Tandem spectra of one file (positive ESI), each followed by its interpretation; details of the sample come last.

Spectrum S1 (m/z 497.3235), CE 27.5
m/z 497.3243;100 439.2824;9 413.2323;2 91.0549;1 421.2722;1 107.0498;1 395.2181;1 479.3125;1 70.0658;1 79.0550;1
Peaks explained: 439.2824 C26H40NaO4+, 421.2722 C26H38NaO3+, 413.2323 C23H34NaO5+, 91.0549 C7H7+. Likely formula C29H46O5 ([M+Na]+, ion C29H46NaO5+). Class: Steroids and steroid derivatives. (p = 0.99).

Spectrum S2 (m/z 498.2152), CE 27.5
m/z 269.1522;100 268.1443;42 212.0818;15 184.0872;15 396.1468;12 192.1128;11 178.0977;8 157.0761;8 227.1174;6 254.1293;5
No annotation.

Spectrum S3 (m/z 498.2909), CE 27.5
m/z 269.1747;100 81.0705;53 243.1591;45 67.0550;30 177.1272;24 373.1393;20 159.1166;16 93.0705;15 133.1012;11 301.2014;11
Assigned ions: 269.1747 C15H25O4+, 243.1591 C13H23O4+, 177.1272 C12H17O+, 159.1166 C12H15+, 81.0705 C6H9+, 67.0550 C5H7+. Likely formula C22H40O11 ([M+NH4]+, ion C22H44NO11+). (p = 0.96).

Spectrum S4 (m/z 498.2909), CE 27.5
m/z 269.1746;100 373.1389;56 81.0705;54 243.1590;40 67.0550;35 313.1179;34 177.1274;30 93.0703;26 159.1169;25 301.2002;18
Fragments: 269.1746 C15H25O4+, 243.1590 C13H23O4+, 81.0705 C6H9+, 67.0550 C5H7+. Likely formula C22H40O11 ([M+NH4]+, ion C22H44NO11+). (p = 0.94).

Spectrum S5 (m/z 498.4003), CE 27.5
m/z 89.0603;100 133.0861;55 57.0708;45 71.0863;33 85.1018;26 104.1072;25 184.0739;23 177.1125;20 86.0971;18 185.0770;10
Peaks explained: 133.0861 C6H13O3+, 89.0603 C4H9O2+. Composition C25H56NO8+; not identified further. Class: Organooxygen compounds. (p = 0.99).

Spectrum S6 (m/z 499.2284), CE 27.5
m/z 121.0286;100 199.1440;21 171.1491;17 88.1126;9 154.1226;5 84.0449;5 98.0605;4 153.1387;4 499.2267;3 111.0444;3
No confident match or formula.

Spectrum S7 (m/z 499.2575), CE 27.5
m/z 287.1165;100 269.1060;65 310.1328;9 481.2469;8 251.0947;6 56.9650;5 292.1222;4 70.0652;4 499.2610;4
Unassigned.

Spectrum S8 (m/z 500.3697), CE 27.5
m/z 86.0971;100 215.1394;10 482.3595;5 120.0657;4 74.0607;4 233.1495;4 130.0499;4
Main product ions: 482.3595 C26H48N3O5+, 215.1394 C10H19N2O3+, 120.0657 C4H10NO3+, 86.0971 C5H12N+. Likely formula C26H49N3O6 ([M+H]+, ion C26H50N3O6+). (p = 0.97).
Candidates for C26H49N3O6 [M+H]+, with the chance of each: 0.13 CCCCCCCCCCCCCC(=O)NCC(=O)NC(CC(C)C)C(=O)NC(C(=O)O)C(C)O (in silico); 0.87 other

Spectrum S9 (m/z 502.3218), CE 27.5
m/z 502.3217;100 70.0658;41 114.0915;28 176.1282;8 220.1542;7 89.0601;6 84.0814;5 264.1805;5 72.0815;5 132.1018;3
Fragment formulas: 220.1542 C10H22NO4+, 176.1282 C8H18NO3+, 114.0915 C6H12NO+, 70.0658 C4H8N+. Likely formula C22H47NO11 ([M+H]+, ion C22H48NO11+). (p = 0.93).
Candidates for C22H47NO11 [M+H]+, with the chance of each: 0.08 OCCOCCOCCOCCOCCNCCOCCOCCOCCOCCOCCO; 0.06 OCCOCCOCCOCCNCCOCCOCCOCCOCCOCCOCCO; 0.03 OCCOCCOCCOCCOCCN(CCO)CCOCCOCCOCCOCCO (in silico); 0.83 other

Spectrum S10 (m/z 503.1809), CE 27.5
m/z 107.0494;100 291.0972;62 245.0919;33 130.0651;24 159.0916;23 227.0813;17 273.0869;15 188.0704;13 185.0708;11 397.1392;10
Main product ions: 273.0869 C14H13N2O4+, 245.0919 C13H13N2O3+, 227.0813 C13H11N2O2+, 159.0916 C10H11N2+, 130.0651 C9H8N+, 107.0494 C7H7O+. Likely formula C28H26N2O7 ([M+H]+, ion C28H27N2O7+). Class: Carboxylic acids and derivatives. (p = 0.95).

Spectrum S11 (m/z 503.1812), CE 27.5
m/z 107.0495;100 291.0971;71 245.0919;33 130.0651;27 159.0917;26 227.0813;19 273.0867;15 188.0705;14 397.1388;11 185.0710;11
Assigned ions: 245.0919 C13H13N2O3+, 130.0651 C9H8N+, 107.0495 C7H7O+. Likely formula C28H26N2O7 ([M+H]+, ion C28H27N2O7+). Class: Carboxylic acids and derivatives. (p = 0.96).

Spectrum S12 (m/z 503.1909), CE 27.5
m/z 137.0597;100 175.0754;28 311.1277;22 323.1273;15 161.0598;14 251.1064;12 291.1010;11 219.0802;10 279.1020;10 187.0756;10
Fragments: 311.1277 C19H19O4+, 175.0754 C11H11O2+, 137.0597 C8H9O2+. Level 2: Dehydrodiconiferyl alcohol 4-O-beta-D-glucopyranoside | C26H32O11 | [M+H-H2O]+ | COc1cc(C2Oc3c(OC)cc(C=CCO)cc3C2CO)ccc1OC1OC(CO)C(O)C(O)C1O No standard was run, so an isomer is possible. Class: 2-arylbenzofuran flavonoids.

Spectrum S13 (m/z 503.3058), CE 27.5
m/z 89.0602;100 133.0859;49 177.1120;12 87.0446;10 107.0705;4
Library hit: undecaethylene glycol; C22H46O12; [M+H]+; OCCOCCOCCOCCOCCOCCOCCOCCOCCOCCOCCO. Class: Organic oxygen compounds > Organooxygen compounds.

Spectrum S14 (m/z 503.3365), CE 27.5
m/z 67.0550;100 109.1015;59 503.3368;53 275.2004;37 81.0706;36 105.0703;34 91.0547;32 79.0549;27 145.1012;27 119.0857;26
Fragments: 275.2004 C18H27O2+, 109.1015 C8H13+, 105.0703 C8H9+, 91.0547 C7H7+, 81.0706 C6H9+, 67.0550 C5H7+. Composition C30H47O6+; not identified further. (p = 0.99).

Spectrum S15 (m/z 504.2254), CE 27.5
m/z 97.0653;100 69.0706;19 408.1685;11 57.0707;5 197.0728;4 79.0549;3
Unassigned.

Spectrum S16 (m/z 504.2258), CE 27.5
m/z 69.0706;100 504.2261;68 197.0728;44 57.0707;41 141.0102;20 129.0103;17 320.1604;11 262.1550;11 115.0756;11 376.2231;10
No annotation.

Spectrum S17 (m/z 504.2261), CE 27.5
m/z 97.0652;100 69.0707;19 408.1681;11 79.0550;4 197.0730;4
Unassigned.

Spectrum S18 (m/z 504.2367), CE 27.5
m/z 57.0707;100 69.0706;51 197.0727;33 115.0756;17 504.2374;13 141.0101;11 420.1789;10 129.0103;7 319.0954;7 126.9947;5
Unassigned.

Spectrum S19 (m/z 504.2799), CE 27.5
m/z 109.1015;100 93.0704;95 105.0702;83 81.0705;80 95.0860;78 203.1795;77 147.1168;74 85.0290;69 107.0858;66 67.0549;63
Main product ions: 109.1015 C8H13+, 105.0702 C8H9+, 93.0704 C7H9+, 81.0705 C6H9+. Likely formula C24H38O10 ([M+NH4]+, ion C24H42NO10+). (p = 0.97).

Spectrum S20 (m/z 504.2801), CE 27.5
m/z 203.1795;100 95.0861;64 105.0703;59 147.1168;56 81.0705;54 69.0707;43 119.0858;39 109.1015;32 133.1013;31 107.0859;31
Peaks explained: 203.1795 C15H23+, 147.1168 C11H15+, 105.0703 C8H9+, 95.0861 C7H11+, 81.0705 C6H9+, 69.0707 C5H9+. Likely formula C24H38O10 ([M+NH4]+, ion C24H42NO10+). Class: Prenol lipids. (p = 0.95).

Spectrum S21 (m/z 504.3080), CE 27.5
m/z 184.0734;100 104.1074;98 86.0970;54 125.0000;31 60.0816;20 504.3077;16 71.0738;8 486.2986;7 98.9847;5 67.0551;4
Peaks explained: 184.0734 C5H15NO4P+, 104.1074 C5H14NO+. Lipid: LPC 17:3 (C25H46NO7P, [M+H]+). Double-bond position and branching are not determined.

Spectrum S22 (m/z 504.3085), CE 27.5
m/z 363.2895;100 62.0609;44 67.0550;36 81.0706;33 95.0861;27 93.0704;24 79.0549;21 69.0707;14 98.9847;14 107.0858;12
Main product ions: 363.2895 C23H39O3+, 95.0861 C7H11+, 93.0704 C7H9+, 81.0706 C6H9+, 67.0550 C5H7+, 62.0609 C2H8NO+. Lipid: LPE 20:3 (C25H46NO7P, [M+H]+). The chain is known only by its carbons and double bonds.

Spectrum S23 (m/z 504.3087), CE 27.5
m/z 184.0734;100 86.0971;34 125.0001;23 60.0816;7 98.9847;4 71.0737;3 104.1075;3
Lipid: LPC 17:3 (C25H46NO7P, [M+H]+). Double-bond position and branching are not determined.

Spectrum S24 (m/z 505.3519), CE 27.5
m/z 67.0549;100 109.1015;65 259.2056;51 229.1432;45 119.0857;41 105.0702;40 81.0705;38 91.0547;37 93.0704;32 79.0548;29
Fragments: 259.2056 C18H27O+, 229.1432 C12H21O4+, 109.1015 C8H13+, 67.0549 C5H7+. Composition C30H49O6+; not identified further. (p = 0.99).

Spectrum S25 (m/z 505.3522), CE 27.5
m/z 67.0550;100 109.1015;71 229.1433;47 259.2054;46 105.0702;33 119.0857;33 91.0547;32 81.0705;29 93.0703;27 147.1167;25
Peaks explained: 259.2054 C18H27O+, 229.1433 C12H21O4+, 109.1015 C8H13+, 67.0550 C5H7+. Composition C30H49O6+; not identified further. (p = 0.99).

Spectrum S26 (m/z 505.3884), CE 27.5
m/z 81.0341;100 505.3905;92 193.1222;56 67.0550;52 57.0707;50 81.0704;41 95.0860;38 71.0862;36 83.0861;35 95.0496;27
Assigned ions: 193.1222 C12H17O2+, 81.0341 C5H5O+. Composition C31H53O5+; not identified further. (p = 0.97).

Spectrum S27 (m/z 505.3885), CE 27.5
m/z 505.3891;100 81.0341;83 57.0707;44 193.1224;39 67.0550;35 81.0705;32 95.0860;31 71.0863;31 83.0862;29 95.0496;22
Fragments: 193.1224 C12H17O2+, 95.0860 C7H11+, 81.0705 C6H9+, 81.0341 C5H5O+, 67.0550 C5H7+, 57.0707 C4H9+. Composition C31H53O5+; not identified further. (p = 0.97).

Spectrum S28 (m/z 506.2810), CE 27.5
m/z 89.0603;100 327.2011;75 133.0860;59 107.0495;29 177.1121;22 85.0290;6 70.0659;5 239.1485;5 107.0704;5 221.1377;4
Fragments: 133.0860 C6H13O3+, 107.0495 C7H7O+, 89.0603 C4H9O2+. Likely formula C20H40O13 ([M+NH4]+, ion C20H44NO13+). Class: Organooxygen compounds. (p = 0.95).
Candidates for C20H40O13 [M+NH4]+, with the chance of each: 0.20 OCCOCCOCCOCCOCCOCCOCCOC1OC(CO)C(O)C(O)C1O (in silico); 0.80 other

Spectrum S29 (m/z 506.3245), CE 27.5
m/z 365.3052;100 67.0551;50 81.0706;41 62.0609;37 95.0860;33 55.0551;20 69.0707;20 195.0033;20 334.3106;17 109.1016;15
Main product ions: 365.3052 C23H41O3+, 95.0860 C7H11+, 81.0706 C6H9+, 67.0551 C5H7+, 62.0609 C2H8NO+, 55.0551 C4H7+. LPE 20:2, C25H48NO7P, [M+H]+; lysophosphatidylethanolamine by its class-specific fragments. The chain is known only by its carbons and double bonds.

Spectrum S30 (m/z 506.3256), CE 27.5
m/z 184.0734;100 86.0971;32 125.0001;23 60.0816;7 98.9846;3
Fragment formulas: 184.0734 C5H15NO4P+, 86.0971 C5H12N+. Level 3: LPC 17:2 | C25H48NO7P | [M+H]+.

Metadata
Source given for the study: Cucurbita moschata
MS platform: Q Exactive
Project: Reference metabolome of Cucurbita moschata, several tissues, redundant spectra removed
